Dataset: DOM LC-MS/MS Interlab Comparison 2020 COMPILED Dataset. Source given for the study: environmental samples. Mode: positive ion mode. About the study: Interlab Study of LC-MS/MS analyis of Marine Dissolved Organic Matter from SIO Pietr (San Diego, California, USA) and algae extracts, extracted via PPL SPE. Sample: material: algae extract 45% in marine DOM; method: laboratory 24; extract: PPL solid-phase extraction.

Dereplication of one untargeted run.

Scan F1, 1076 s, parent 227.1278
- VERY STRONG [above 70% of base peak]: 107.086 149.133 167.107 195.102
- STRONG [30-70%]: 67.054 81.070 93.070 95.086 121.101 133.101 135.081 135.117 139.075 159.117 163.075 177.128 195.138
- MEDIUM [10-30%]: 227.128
Ion formula C12H19O4+; adduct and structure open.
Peak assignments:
- m/z 67.054 C5H7+
- m/z 81.070 C6H9+
- m/z 93.070 C7H9+
- m/z 95.086 C7H11+
- m/z 107.086 C8H11+
- m/z 121.101 C9H13+
- m/z 133.101 C10H13+
- m/z 135.081 C9H11O+
- m/z 135.117 C10H15+
- m/z 139.075 C8H11O2+
- m/z 149.133 C11H17+
- m/z 163.075 C10H11O2+
- m/z 167.107 C10H15O2+
- m/z 195.102 C11H15O3+
- m/z 227.128 C12H19O4+ precursor

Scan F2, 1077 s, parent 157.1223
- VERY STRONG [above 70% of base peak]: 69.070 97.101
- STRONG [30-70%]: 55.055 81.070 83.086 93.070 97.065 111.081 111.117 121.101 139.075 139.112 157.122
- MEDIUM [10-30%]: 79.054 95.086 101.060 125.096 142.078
Ion formula C9H17O2+; adduct and structure open.
Peak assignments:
- m/z 55.055 C4H7+
- m/z 69.070 C5H9+
- m/z 79.054 C6H7+
- m/z 81.070 C6H9+
- m/z 83.086 C6H11+
- m/z 93.070 C7H9+
- m/z 95.086 C7H11+
- m/z 97.065 C6H9O+
- m/z 97.101 C7H13+
- m/z 101.060 C5H9O2+
- m/z 111.081 C7H11O+
- m/z 111.117 C8H15+
- m/z 121.101 C9H13+
- m/z 125.096 C8H13O+
- m/z 139.112 C9H15O+
- m/z 157.122 C9H17O2+ precursor

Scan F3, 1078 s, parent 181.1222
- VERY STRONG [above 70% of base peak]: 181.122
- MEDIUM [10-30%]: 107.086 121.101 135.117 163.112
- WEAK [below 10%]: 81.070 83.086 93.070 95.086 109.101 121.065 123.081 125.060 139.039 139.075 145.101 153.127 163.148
Ion formula C11H17O2+; adduct and structure open. Likely class: Benzofurans.
Peak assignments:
- m/z 81.070 C6H9+
- m/z 83.086 C6H11+
- m/z 93.070 C7H9+
- m/z 95.086 C7H11+
- m/z 107.086 C8H11+
- m/z 109.101 C8H13+
- m/z 121.065 C8H9O+
- m/z 121.101 C9H13+
- m/z 123.081 C8H11O+
- m/z 125.060 C7H9O2+
- m/z 135.117 C10H15+
- m/z 139.075 C8H11O2+
- m/z 145.101 C11H13+
- m/z 153.127 C10H17O+
- m/z 163.112 C11H15O+
- m/z 181.122 C11H17O2+ precursor

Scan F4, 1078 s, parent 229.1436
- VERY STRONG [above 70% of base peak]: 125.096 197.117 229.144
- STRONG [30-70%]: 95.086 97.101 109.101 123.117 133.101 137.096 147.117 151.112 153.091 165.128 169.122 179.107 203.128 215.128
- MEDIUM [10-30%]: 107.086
Ion C12H21O4+, likely [M+H]+ of C12H20O4; structure open.
Peak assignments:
- m/z 95.086 C7H11+
- m/z 97.101 C7H13+
- m/z 107.086 C8H11+
- m/z 109.101 C8H13+
- m/z 123.117 C9H15+
- m/z 125.096 C8H13O+
- m/z 133.101 C10H13+
- m/z 137.096 C9H13O+
- m/z 147.117 C11H15+
- m/z 151.112 C10H15O+
- m/z 153.091 C9H13O2+
- m/z 165.128 C11H17O+
- m/z 169.122 C10H17O2+
- m/z 179.107 C11H15O2+
- m/z 197.117 C11H17O3+
- m/z 203.128 C10H19O4+
- m/z 215.128 C11H19O4+
- m/z 229.144 C12H21O4+ precursor

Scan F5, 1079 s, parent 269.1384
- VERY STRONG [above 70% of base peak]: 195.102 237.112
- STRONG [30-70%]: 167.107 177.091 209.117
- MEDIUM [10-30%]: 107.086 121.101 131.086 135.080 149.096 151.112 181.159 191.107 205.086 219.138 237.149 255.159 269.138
Ion C14H21O5+, likely [M+H]+ of C14H20O5; structure open.
Peak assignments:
- m/z 107.086 C8H11+
- m/z 121.101 C9H13+
- m/z 131.086 C10H11+
- m/z 135.080 C9H11O+
- m/z 149.096 C10H13O+
- m/z 151.112 C10H15O+
- m/z 167.107 C10H15O2+
- m/z 177.091 C11H13O2+
- m/z 181.159 C12H21O+
- m/z 191.107 C12H15O2+
- m/z 195.102 C11H15O3+
- m/z 205.086 C12H13O3+
- m/z 209.117 C12H17O3+
- m/z 237.112 C13H17O4+
- m/z 269.138 C14H21O5+ precursor

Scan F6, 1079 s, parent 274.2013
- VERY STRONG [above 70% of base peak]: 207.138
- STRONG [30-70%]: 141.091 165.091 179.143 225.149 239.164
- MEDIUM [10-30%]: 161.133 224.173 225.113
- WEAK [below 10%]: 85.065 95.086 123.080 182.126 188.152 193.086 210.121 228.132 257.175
Ion C14H28NO4+, likely [M+NH4]+ of C14H24O4; structure open.
Peak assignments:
- m/z 85.065 C5H9O+
- m/z 95.086 C7H11+
- m/z 123.080 C8H11O+
- m/z 141.091 C8H13O2+
- m/z 161.133 C12H17+
- m/z 179.143 C12H19O+
- m/z 207.138 C13H19O2+
- m/z 225.149 C13H21O3+
- m/z 239.164 C14H23O3+
- m/z 257.175 C14H25O4+

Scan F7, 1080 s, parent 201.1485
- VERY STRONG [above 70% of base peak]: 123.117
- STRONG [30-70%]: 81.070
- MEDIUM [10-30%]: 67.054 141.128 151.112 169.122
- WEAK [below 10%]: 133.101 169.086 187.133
Ion C11H21O3+, likely [M+H]+ of C11H20O3; structure open.
Peak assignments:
- m/z 67.054 C5H7+
- m/z 81.070 C6H9+
- m/z 123.117 C9H15+
- m/z 133.101 C10H13+
- m/z 141.128 C9H17O+
- m/z 151.112 C10H15O+
- m/z 169.122 C10H17O2+
- m/z 187.133 C10H19O3+

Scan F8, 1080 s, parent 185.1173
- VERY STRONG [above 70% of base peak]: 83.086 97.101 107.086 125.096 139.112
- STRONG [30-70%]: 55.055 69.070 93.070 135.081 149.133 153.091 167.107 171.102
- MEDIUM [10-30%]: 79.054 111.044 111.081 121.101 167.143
Ion formula C10H17O3+; adduct and structure open.
Peak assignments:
- m/z 55.055 C4H7+
- m/z 69.070 C5H9+
- m/z 79.054 C6H7+
- m/z 83.086 C6H11+
- m/z 93.070 C7H9+
- m/z 97.101 C7H13+
- m/z 107.086 C8H11+
- m/z 111.044 C6H7O2+
- m/z 111.081 C7H11O+
- m/z 121.101 C9H13+
- m/z 125.096 C8H13O+
- m/z 135.081 C9H11O+
- m/z 139.112 C9H15O+
- m/z 153.091 C9H13O2+
- m/z 167.107 C10H15O2+
- m/z 171.102 C9H15O3+

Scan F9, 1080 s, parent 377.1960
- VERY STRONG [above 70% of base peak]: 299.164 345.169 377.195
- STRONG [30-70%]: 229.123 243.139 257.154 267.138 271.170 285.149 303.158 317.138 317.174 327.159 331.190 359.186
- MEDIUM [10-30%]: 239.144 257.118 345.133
Ion C21H29O6+, likely [M+H]+ of C21H28O6; structure open.
Peak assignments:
- m/z 229.123 C15H17O2+
- m/z 239.144 C17H19O+
- m/z 243.139 C16H19O2+
- m/z 257.118 C16H17O3+
- m/z 257.154 C17H21O2+
- m/z 267.138 C18H19O2+
- m/z 271.170 C18H23O2+
- m/z 285.149 C18H21O3+
- m/z 299.164 C19H23O3+
- m/z 317.138 C18H21O5+
- m/z 327.159 C20H23O4+
- m/z 331.190 C20H27O4+
- m/z 345.169 C20H25O5+
- m/z 359.186 C21H27O5+
- m/z 377.195 C21H29O6+ precursor

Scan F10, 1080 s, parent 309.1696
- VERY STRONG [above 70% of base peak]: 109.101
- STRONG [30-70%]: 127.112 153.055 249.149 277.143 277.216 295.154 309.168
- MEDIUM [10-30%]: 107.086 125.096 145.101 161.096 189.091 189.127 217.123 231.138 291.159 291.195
Ion formula C17H25O5+; adduct and structure open.
Peak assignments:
- m/z 107.086 C8H11+
- m/z 109.101 C8H13+
- m/z 125.096 C8H13O+
- m/z 127.112 C8H15O+
- m/z 145.101 C11H13+
- m/z 153.055 C8H9O3+
- m/z 161.096 C11H13O+
- m/z 189.091 C12H13O2+
- m/z 189.127 C13H17O+
- m/z 217.123 C14H17O2+
- m/z 231.138 C15H19O2+
- m/z 249.149 C15H21O3+
- m/z 277.143 C16H21O4+
- m/z 291.159 C17H23O4+
- m/z 295.154 C16H23O5+
- m/z 309.168 C17H25O5+ precursor

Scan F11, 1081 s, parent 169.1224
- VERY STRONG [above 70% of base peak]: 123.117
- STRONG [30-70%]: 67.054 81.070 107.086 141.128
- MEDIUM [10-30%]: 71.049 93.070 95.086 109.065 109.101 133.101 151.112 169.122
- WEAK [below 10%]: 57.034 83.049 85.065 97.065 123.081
Ion formula C10H17O2+; adduct and structure open.
Peak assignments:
- m/z 57.034 C3H5O+
- m/z 67.054 C5H7+
- m/z 71.049 C4H7O+
- m/z 81.070 C6H9+
- m/z 83.049 C5H7O+
- m/z 85.065 C5H9O+
- m/z 93.070 C7H9+
- m/z 95.086 C7H11+
- m/z 97.065 C6H9O+
- m/z 107.086 C8H11+
- m/z 109.065 C7H9O+
- m/z 109.101 C8H13+
- m/z 123.081 C8H11O+
- m/z 123.117 C9H15+
- m/z 133.101 C10H13+
- m/z 141.128 C9H17O+
- m/z 151.112 C10H15O+
- m/z 169.122 C10H17O2+ precursor

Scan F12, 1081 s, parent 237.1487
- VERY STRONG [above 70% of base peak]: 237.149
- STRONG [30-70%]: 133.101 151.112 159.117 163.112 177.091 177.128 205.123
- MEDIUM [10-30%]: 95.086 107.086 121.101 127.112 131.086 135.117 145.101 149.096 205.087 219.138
Ion formula C14H21O3+; adduct and structure open.
Peak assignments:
- m/z 95.086 C7H11+
- m/z 107.086 C8H11+
- m/z 121.101 C9H13+
- m/z 127.112 C8H15O+
- m/z 131.086 C10H11+
- m/z 133.101 C10H13+
- m/z 135.117 C10H15+
- m/z 145.101 C11H13+
- m/z 149.096 C10H13O+
- m/z 151.112 C10H15O+
- m/z 159.117 C12H15+
- m/z 163.112 C11H15O+
- m/z 177.091 C11H13O2+
- m/z 177.128 C12H17O+
- m/z 205.123 C13H17O2+
- m/z 219.138 C14H19O2+
- m/z 237.149 C14H21O3+ precursor
